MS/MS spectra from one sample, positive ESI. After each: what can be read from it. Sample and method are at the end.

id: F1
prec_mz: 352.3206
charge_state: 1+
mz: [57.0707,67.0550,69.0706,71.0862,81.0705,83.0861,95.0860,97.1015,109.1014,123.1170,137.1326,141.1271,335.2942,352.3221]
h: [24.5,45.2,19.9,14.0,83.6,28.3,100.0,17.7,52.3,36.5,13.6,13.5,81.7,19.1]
ann: ["C4H9+","C5H7+","C5H9+","C5H11+","C6H9+","C6H11+","C7H11+","C7H13+","C8H13+","C9H15+","C10H17+","C9H17O+","C22H39O2+","C22H42NO2+ (precursor)"]
Annotation: Ion C22H42NO2+, likely [M+NH4]+ of C22H38O2; structure open. Likely class: Fatty Acyls. Observed at 642 s.

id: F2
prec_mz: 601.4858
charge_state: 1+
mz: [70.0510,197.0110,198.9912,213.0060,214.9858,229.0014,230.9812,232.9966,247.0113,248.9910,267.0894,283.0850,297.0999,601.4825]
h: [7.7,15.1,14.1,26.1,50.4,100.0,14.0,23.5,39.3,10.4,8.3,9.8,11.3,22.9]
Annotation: Unassigned. Observed at 698 s.

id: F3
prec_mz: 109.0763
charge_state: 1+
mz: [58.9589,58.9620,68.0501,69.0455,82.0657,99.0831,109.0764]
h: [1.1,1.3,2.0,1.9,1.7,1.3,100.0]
ann: [null,null,"C4H6N+","C3H5N2+","C5H8N+",null,"C6H9N2+ (precursor)"]
Annotation: Ion formula C6H9N2+; adduct and structure open. Observed at 823 s.

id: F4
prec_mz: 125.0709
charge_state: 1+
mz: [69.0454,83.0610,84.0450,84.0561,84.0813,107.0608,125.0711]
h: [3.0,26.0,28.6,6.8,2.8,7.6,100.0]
ann: ["C3H5N2+","C4H7N2+","C4H6NO+",null,null,"C6H7N2+","C6H9N2O+ (precursor)"]
Annotation: Ion formula C6H9N2O+; adduct and structure open. Observed at 826 s.

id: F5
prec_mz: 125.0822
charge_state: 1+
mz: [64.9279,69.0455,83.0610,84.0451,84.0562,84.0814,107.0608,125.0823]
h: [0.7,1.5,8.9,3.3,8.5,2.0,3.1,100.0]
ann: [null,"C3H5N2+","C4H7N2+",null,"C3H6N3+",null,null,"C5H9N4+ (precursor)"]
Annotation: Ion formula C5H9N4+; adduct and structure open. Observed at 830 s.

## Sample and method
Study organism: Rattus norvegicus
Acquired on: Q Exactive
Study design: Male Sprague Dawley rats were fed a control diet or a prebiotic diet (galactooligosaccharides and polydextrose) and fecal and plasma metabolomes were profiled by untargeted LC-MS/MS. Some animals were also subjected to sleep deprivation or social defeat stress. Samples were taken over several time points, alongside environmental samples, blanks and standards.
Method: wash method
Title: ONR Primary - Stool and Plasma
MassIVE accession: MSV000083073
